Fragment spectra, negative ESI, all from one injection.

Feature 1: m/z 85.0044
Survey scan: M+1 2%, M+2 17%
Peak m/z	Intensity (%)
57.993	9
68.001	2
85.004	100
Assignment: C2HN2O2-; most likely C2H2N2O2 as [M-H]-. No structure assigned. tR 2.5 min. Collision energy 35.
Annotated peaks: m/z 57.993 CNO2- loss of HCN | m/z 68.001 C2N2O-• | m/z 85.004 precursor
Possible structures for C2H2N2O2 [M-H]- (probability): 1-cyano-N-hydroxyformamide, N#CC(=O)NO: 50% | Furoxan, [O-][n+]1ccno1: 7% | something else: 43%

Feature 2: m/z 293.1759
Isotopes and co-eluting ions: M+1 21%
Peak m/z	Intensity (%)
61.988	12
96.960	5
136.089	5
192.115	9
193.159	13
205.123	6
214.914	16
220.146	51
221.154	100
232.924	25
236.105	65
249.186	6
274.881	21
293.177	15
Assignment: Ion formula C17H25O4-; adduct and structure open. Likely class: Prenol lipids. tR 2.1 min. Collision energy 35.
Annotated peaks: m/z 193.159 C13H21O- | m/z 205.123 C13H17O2- loss of C4H8O2 | m/z 220.146 C14H20O2-• | m/z 221.154 C14H21O2- loss of C3H4O2 | m/z 236.105 C13H16O4-• | m/z 249.186 C16H25O2- loss of CO2 | m/z 293.177 precursor

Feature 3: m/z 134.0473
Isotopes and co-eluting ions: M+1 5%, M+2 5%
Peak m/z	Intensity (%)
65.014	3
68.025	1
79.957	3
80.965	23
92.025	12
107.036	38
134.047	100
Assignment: Best structure, with high confidence: Adenine, Nc1nc[nH]c2ncnc1-2 (C5H5N5, [M-H]-). tR 2.4 min. Collision energy 35.
Annotated peaks: m/z 65.014 C3HN2- loss of C2H3N3 | m/z 92.025 C4H2N3- loss of CH2N2 | m/z 107.036 C4H3N4- loss of HCN | m/z 134.047 precursor
Possible structures for C5H5N5 [M-H]- (probability): Adenine, Nc1nc[nH]c2ncnc1-2: 91% | something else: 9%

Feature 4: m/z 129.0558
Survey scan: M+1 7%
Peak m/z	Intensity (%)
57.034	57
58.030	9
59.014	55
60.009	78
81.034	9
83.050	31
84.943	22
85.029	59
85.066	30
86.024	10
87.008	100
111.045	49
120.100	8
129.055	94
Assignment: Ion formula C6H9O3-; adduct and structure open. tR 2.2 min. Collision energy 35.
Annotated peaks: m/z 57.034 C3H5O- loss of C3H4O2 | m/z 59.014 C2H3O2- loss of C4H6O | m/z 81.034 C5H5O- loss of CH4O2 | m/z 83.050 C5H7O- loss of CH2O2 | m/z 85.029 C4H5O2- loss of C2H4O | m/z 85.066 C5H9O- loss of CO2 | m/z 87.008 C3H3O3- loss of C3H6 | m/z 111.045 C6H7O2- loss of H2O | m/z 129.055 precursor

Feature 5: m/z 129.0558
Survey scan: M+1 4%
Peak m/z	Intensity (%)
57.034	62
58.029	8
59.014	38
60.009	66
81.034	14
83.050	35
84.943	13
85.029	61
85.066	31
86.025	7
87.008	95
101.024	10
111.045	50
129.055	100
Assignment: Ion formula C6H9O3-; adduct and structure open. tR 2.1 min. Collision energy 35.
Annotated peaks: m/z 57.034 C3H5O- loss of C3H4O2 | m/z 59.014 C2H3O2- loss of C4H6O | m/z 81.034 C5H5O- loss of CH4O2 | m/z 83.050 C5H7O- loss of CH2O2 | m/z 85.029 C4H5O2- loss of C2H4O | m/z 85.066 C5H9O- loss of CO2 | m/z 87.008 C3H3O3- loss of C3H6 | m/z 101.024 C4H5O3- loss of C2H4 | m/z 111.045 C6H7O2- loss of H2O | m/z 129.055 precursor

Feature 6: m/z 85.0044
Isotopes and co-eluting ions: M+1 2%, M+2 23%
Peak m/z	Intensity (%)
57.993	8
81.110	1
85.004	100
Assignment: C2HN2O2-; most likely C2H2N2O2 as [M-H]-. No structure assigned. tR 2.2 min. Collision energy 35.
Annotated peaks: m/z 57.993 CNO2- loss of HCN | m/z 85.004 precursor

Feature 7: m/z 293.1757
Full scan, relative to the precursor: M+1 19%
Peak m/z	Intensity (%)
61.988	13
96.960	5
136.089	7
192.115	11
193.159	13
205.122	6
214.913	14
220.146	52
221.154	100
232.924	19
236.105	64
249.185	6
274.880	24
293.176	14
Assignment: Ion formula C17H25O4-; adduct and structure open. Likely class: Prenol lipids. tR 2.0 min. Collision energy 35.
Annotated peaks: m/z 192.115 C12H16O2-• | m/z 193.159 C13H21O- | m/z 205.122 C13H17O2- loss of C4H8O2 | m/z 220.146 C14H20O2-• | m/z 221.154 C14H21O2- loss of C3H4O2 | m/z 236.105 C13H16O4-• | m/z 249.185 C16H25O2- loss of CO2 | m/z 293.176 precursor

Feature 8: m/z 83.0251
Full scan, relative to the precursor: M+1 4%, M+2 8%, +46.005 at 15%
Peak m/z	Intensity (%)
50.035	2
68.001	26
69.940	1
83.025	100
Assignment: C3H3N2O-; most likely C3H4N2O as [M-H]-. No structure assigned. tR 2.1 min. Collision energy 35.
Annotated peaks: m/z 68.001 C2N2O-• | m/z 83.025 precursor
Possible structures for C3H4N2O [M-H]- (probability): 1,3-Dihydroimidazol-2-one, O=c1[nH]cc[nH]1: 23% | something else: 77%

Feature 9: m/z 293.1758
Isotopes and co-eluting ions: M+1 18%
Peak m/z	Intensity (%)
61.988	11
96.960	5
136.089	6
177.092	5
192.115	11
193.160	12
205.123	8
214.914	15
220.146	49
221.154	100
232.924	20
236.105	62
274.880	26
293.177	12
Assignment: Ion formula C17H25O4-; adduct and structure open. Likely class: Prenol lipids. tR 2.3 min. Collision energy 35.
Annotated peaks: m/z 177.092 C11H13O2- | m/z 192.115 C12H16O2-• | m/z 193.160 C13H21O- | m/z 205.123 C13H17O2- loss of C4H8O2 | m/z 220.146 C14H20O2-• | m/z 221.154 C14H21O2- loss of C3H4O2 | m/z 236.105 C13H16O4-• | m/z 293.177 precursor

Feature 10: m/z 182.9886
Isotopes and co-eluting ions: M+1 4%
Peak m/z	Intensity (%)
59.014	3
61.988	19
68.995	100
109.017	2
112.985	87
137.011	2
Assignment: Ion formula C3HF6O2-; adduct and structure open. Likely class: Organooxygen compounds. tR 2.2 min. Collision energy 35.
Annotated peaks: m/z 68.995 CF3- | m/z 112.985 C2F3O2- loss of CHF3

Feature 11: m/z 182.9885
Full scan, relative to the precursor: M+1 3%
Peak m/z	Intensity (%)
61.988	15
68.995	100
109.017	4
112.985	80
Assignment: Ion formula C3HF6O2-; adduct and structure open. Likely class: Organooxygen compounds. tR 2.2 min. Collision energy 35.
Annotated peaks: m/z 68.995 CF3- | m/z 112.985 C2F3O2- loss of CHF3

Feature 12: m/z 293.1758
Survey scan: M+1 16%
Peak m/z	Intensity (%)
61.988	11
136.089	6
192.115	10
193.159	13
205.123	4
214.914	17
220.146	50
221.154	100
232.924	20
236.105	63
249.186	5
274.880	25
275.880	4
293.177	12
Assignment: Ion formula C17H25O4-; adduct and structure open. Likely class: Prenol lipids. tR 2.4 min. Collision energy 35.
Annotated peaks: m/z 192.115 C12H16O2-• | m/z 193.159 C13H21O- | m/z 205.123 C13H17O2- loss of C4H8O2 | m/z 220.146 C14H20O2-• | m/z 221.154 C14H21O2- loss of C3H4O2 | m/z 236.105 C13H16O4-• | m/z 249.186 C16H25O2- loss of CO2 | m/z 293.177 precursor

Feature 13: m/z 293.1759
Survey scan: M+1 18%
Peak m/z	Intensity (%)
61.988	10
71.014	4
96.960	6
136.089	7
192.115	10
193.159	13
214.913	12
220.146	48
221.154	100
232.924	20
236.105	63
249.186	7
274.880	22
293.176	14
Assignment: Ion formula C17H25O4-; adduct and structure open. Likely class: Prenol lipids. tR 2.3 min. Collision energy 35.
Annotated peaks: m/z 71.014 C3H3O2- | m/z 193.159 C13H21O- | m/z 220.146 C14H20O2-• | m/z 221.154 C14H21O2- loss of C3H4O2 | m/z 236.105 C13H16O4-• | m/z 249.186 C16H25O2- loss of CO2 | m/z 293.176 precursor

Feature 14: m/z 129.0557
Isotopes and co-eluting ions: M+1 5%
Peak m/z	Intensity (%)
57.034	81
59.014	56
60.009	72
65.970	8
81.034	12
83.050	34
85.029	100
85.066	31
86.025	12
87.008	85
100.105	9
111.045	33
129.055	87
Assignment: Ion formula C6H9O3-; adduct and structure open. tR 2.3 min. Collision energy 35.
Annotated peaks: m/z 57.034 C3H5O- loss of C3H4O2 | m/z 59.014 C2H3O2- loss of C4H6O | m/z 81.034 C5H5O- loss of CH4O2 | m/z 83.050 C5H7O- loss of CH2O2 | m/z 85.029 C4H5O2- loss of C2H4O | m/z 85.066 C5H9O- loss of CO2 | m/z 87.008 C3H3O3- loss of C3H6 | m/z 111.045 C6H7O2- loss of H2O | m/z 129.055 precursor

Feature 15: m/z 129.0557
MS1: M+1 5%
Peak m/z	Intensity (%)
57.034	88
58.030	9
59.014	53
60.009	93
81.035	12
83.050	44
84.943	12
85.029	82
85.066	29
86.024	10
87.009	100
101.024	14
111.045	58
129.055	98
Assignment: Ion formula C6H9O3-; adduct and structure open. tR 2.3 min. Collision energy 35.
Annotated peaks: m/z 57.034 C3H5O- loss of C3H4O2 | m/z 59.014 C2H3O2- loss of C4H6O | m/z 81.035 C5H5O- loss of CH4O2 | m/z 83.050 C5H7O- loss of CH2O2 | m/z 85.029 C4H5O2- loss of C2H4O | m/z 85.066 C5H9O- loss of CO2 | m/z 87.009 C3H3O3- loss of C3H6 | m/z 101.024 C4H5O3- loss of C2H4 | m/z 111.045 C6H7O2- loss of H2O | m/z 129.055 precursor

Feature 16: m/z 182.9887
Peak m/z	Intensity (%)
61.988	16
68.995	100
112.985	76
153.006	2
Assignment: Ion formula C3HF6O2-; adduct and structure open. Likely class: Organooxygen compounds. tR 2.4 min. Collision energy 35.
Annotated peaks: m/z 68.995 CF3- | m/z 112.985 C2F3O2- loss of CHF3

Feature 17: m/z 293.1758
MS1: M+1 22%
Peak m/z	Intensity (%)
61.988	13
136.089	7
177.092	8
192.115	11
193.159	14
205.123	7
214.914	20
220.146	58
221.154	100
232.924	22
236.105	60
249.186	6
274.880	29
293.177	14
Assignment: Ion formula C17H25O4-; adduct and structure open. Likely class: Prenol lipids. tR 2.2 min. Collision energy 35.
Annotated peaks: m/z 177.092 C11H13O2- | m/z 192.115 C12H16O2-• | m/z 193.159 C13H21O- | m/z 205.123 C13H17O2- loss of C4H8O2 | m/z 220.146 C14H20O2-• | m/z 221.154 C14H21O2- loss of C3H4O2 | m/z 236.105 C13H16O4-• | m/z 249.186 C16H25O2- loss of CO2 | m/z 293.177 precursor

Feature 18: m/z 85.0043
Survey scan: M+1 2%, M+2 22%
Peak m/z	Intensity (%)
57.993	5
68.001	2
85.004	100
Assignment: C2HN2O2-; most likely C2H2N2O2 as [M-H]-. No structure assigned. tR 2.3 min. Collision energy 35.
Annotated peaks: m/z 57.993 CNO2- loss of HCN | m/z 68.001 C2N2O-• | m/z 85.004 precursor
Possible structures for C2H2N2O2 [M-H]- (probability): 1-cyano-N-hydroxyformamide, N#CC(=O)NO: 50% | Furoxan, [O-][n+]1ccno1: 7% | something else: 43%

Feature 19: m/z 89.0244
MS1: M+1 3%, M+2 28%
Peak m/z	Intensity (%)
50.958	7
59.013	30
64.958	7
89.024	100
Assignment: C3H5O3-; most likely C3H6O3 as [M-H]-. No structure assigned. tR 2.5 min. Collision energy 35.
Annotated peaks: m/z 59.013 C2H3O2- loss of CH2O | m/z 89.024 precursor
Possible structures for C3H6O3 [M-H]- (probability): 3-hydroxypropionic acid, O=C(O)CCO: 37% | 3-(hydroxymethyl)oxiran-2-ol, OCC1OC1O: 10% | Methoxyacetic acid, COCC(=O)O: 10% | something else: 43%

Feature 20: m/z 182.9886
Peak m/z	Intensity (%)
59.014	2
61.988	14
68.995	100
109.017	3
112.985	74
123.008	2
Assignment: Ion formula C3HF6O2-; adduct and structure open. Likely class: Organooxygen compounds. tR 2.1 min. Collision energy 35.
Annotated peaks: m/z 68.995 CF3- | m/z 112.985 C2F3O2- loss of CHF3

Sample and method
Species: Homo sapiens
Instrument: Thermo Orbitrap Fusion Lumos Tribrid
Preparation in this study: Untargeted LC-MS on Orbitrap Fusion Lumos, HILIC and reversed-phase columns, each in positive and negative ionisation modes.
Clinical group: leukemia
Method: HILIC negative mode
Material: pre-infusion CD19 CAR-T cells
Sample: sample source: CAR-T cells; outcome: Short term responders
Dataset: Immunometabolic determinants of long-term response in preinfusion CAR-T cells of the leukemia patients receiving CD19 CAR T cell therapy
